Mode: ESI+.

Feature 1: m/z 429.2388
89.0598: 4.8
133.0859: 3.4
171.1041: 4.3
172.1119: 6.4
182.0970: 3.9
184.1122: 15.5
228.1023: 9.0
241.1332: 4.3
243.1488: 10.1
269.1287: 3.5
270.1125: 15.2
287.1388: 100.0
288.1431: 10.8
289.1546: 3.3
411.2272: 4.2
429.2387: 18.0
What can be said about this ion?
The ion is C24H33N2O5+. It comes off at 188 s.
Peaks:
- 429.2387: C24H33N2O5+ precursor
- 411.2272: C24H31N2O4+ (loss of H2O)
- 287.1388: C16H19N2O3+
- 270.1125: C16H16NO3+
- 243.1488: C15H19N2O+
- 241.1332: C15H17N2O+
- 228.1023: C14H14NO2+
- 184.1122: C13H14N+
- 172.1119: C12H14N+

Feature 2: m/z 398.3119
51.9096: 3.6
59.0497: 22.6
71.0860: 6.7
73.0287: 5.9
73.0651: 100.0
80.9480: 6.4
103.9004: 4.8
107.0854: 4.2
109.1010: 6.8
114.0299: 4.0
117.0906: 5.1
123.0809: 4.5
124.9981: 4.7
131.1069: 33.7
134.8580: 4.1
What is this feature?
Ion C19H44NO7+, likely [M+NH4]+ of C19H40O7; structure open. Class: Organooxygen compounds. It comes off at 194 s.
Peaks:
- 131.1069: C7H15O2+
- 123.0809: C8H11O+
- 117.0906: C6H13O2+
- 109.1010: C8H13+
- 107.0854: C8H11+
- 73.0651: C4H9O+
- 73.0287: C3H5O2+
- 71.0860: C5H11+
- 59.0497: C3H7O+
Ranked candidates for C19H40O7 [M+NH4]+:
- COCC(C)OCC(C)OCC(C)OCC(C)OCC(C)OCC(C)O 0.21
- COC(C)COC(C)COC(C)COC(C)COC(C)COC(C)CO 0.07
- something else 0.72

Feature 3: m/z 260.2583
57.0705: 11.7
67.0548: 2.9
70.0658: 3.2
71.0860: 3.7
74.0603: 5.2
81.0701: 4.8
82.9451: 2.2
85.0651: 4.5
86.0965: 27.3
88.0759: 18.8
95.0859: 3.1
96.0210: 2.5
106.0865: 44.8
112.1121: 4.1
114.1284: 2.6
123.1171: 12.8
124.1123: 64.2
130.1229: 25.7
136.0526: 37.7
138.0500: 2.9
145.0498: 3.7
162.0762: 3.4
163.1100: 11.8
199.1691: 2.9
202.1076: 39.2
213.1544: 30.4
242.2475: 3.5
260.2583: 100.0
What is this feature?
The ion is C15H34NO2+. It comes off at 200 s.
Peaks:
- 260.2583: C15H34NO2+ precursor
- 242.2475: C15H32NO+ (loss of H2O)
- 123.1171: C9H15+
- 95.0859: C7H11+
- 85.0651: C5H9O+
- 81.0701: C6H9+
- 71.0860: C5H11+
- 67.0548: C5H7+
- 57.0705: C4H9+

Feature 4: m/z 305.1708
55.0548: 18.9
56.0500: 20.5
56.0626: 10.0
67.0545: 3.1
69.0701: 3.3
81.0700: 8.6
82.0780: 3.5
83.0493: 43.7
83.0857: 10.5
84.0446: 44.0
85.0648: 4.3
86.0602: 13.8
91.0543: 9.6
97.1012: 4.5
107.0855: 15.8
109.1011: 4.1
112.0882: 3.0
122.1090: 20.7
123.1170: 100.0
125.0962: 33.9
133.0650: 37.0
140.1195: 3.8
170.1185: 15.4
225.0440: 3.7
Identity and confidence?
Level 4: C13H24N2O6 | [M+H]+. It comes off at 201 s.
Peaks:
- 170.1185: C9H16NO2+
- 133.0650: C9H9O+
- 125.0962: C8H13O+
- 123.1170: C9H15+
- 109.1011: C8H13+
- 107.0855: C8H11+
- 97.1012: C7H13+
- 91.0543: C7H7+
- 86.0602: C4H8NO+
- 85.0648: C5H9O+
- 84.0446: C4H6NO+
- 83.0857: C6H11+
- 83.0493: C5H7O+
- 81.0700: C6H9+
- 56.0500: C3H6N+
- 55.0548: C4H7+

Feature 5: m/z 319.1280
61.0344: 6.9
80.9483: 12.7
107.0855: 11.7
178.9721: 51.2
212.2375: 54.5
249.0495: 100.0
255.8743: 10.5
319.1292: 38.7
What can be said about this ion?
No annotation. It comes off at 216 s.

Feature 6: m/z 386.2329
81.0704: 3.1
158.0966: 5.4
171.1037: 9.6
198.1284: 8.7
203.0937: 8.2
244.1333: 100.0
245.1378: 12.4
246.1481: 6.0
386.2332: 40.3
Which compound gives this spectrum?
The ion is C23H32NO4+. It comes off at 229 s.
Peaks:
- 386.2332: C23H32NO4+ precursor
- 244.1333: C15H18NO2+
- 198.1284: C14H16N+
- 158.0966: C11H12N+

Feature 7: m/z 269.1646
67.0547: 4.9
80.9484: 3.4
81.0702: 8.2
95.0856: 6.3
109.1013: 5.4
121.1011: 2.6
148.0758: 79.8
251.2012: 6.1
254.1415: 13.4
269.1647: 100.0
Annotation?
C17H20N2O, seen as [M+H]+; assigned to Michler`s ketone, CN(C)c1ccc(C(=O)c2ccc(N(C)C)cc2)cc1. Class: Benzene and substituted derivatives. It comes off at 235 s.
Peaks:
- 269.1647: C17H21N2O+ precursor
- 254.1415: C16H18N2O+•
- 148.0758: C9H10NO+ (piece *C(=O)c1ccc(N(C)C)cc1)
- 109.1013: C8H13+
- 95.0856: C7H11+
- 81.0702: C6H9+
- 67.0547: C5H7+
Ranked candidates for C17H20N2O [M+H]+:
- Michler`s ketone, CN(C)c1ccc(C(=O)c2ccc(N(C)C)cc2)cc1 0.92
- something else 0.08

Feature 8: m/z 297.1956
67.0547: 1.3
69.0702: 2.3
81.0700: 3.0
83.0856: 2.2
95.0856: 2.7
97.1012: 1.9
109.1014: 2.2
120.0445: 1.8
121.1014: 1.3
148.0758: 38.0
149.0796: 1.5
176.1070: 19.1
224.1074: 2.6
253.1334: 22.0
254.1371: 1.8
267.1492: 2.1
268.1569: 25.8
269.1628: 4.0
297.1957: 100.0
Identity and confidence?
Ion C19H25N2O+, likely [M+H]+ of C19H24N2O; structure open. Class: Benzene and substituted derivatives. It comes off at 242 s.
Peaks:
- 297.1957: C19H25N2O+ precursor
- 268.1569: C17H20N2O+•
- 267.1492: C17H19N2O+ (loss of C2H6)
- 253.1334: C16H17N2O+ (loss of C3H8)
- 224.1074: C15H14NO+ (loss of C4H11N)
- 176.1070: C11H14NO+
- 148.0758: C9H10NO+
- 120.0445: C7H6NO+
- 109.1014: C8H13+
- 97.1012: C7H13+
- 95.0856: C7H11+
- 83.0856: C6H11+
- 81.0700: C6H9+
- 69.0702: C5H9+
Ranked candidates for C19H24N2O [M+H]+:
- [4-(diethylamino)phenyl]-[4-(ethylamino)phenyl]methanone, CCNc1ccc(C(=O)c2ccc(N(CC)CC)cc2)cc1 0.30
- something else 0.70

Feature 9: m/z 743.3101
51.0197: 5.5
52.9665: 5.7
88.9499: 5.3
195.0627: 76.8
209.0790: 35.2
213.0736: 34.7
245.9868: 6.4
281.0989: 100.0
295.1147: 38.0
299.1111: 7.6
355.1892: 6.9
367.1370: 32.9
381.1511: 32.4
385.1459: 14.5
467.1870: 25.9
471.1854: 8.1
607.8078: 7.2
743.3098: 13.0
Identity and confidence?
Ion C33H52NaO17+, likely [M+Na]+ of C33H52O17; structure open. Class: Carboxylic acids and derivatives. It comes off at 245 s.
Peaks:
- 743.3098: C33H52NaO17+ precursor
- 381.1511: C17H26NaO8+
- 367.1370: C16H24NaO8+
- 355.1892: C20H28NaO4+
- 299.1111: C12H20NaO7+
- 295.1147: C13H20NaO6+
- 281.0989: C12H18NaO6+
- 213.0736: C8H14NaO5+
- 209.0790: C9H14NaO4+
- 195.0627: C8H12NaO4+
Ranked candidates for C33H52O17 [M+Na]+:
- COC(=O)CC(C)OC(=O)CC(C)OC(=O)CC(C)OC(=O)CC(C)OC(=O)CC(C)OC(=O)CC(C)OC(=O)CC(C)OC(=O)CC(C)O (in silico) 0.16
- something else 0.84

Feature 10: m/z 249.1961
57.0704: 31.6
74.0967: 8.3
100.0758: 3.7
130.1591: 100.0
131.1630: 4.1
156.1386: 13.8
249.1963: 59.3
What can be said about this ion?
Ion C15H25N2O+, likely [M+H]+ of C15H24N2O; structure open. Class: Benzene and substituted derivatives. It comes off at 251 s.
Peaks:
- 249.1963: C15H25N2O+ precursor
- 156.1386: C9H18NO+ (loss of C6H7N)
- 130.1591: C8H20N+
- 74.0967: C4H12N+
- 57.0704: C4H9+
Ranked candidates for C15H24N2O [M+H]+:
- 1,1-dibutyl-3-phenylurea, CCCCN(CCCC)C(=O)Nc1ccccc1 0.50
- CC(C)CN(CC(C)C)C(=O)Nc1ccccc1 0.20
- something else 0.30

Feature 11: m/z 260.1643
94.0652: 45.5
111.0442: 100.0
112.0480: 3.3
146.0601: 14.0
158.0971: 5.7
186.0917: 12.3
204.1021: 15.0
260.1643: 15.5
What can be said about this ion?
The ion is C16H22NO2+. Class: Benzene and substituted derivatives. It comes off at 251 s.
Peaks:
- 260.1643: C16H22NO2+ precursor
- 204.1021: C12H14NO2+ (loss of C4H8)
- 186.0917: C12H12NO+ (loss of C4H10O)
- 158.0971: C11H12N+
- 146.0601: C9H8NO+
- 111.0442: C6H7O2+
- 94.0652: C6H8N+

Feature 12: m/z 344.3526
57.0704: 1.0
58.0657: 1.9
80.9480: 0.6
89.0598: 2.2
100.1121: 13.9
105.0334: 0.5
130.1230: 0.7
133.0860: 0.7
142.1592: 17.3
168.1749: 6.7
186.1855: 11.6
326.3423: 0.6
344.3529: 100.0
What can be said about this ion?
Ion C21H46NO2+, likely [M+H]+ of C21H45NO2; structure open. It comes off at 264 s.
Peaks:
- 344.3529: C21H46NO2+ precursor
- 186.1855: C11H24NO+
- 168.1749: C11H22N+
- 142.1592: C9H20N+
- 100.1121: C6H14N+
- 58.0657: C3H8N+
- 57.0704: C4H9+
Ranked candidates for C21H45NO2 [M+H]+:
- CCCCCCCCCCOCC(O)CN(CCCC)CCCC (in silico) 0.11
- something else 0.89

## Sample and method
Source given for the study: environmental samples
Instrument: Q Exactive
Study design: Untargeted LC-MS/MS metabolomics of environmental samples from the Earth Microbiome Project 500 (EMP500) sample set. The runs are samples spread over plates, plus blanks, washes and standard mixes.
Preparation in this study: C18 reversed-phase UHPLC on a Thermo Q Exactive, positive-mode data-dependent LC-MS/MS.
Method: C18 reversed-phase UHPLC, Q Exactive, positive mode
Data set: EMP 500 Metabolomics
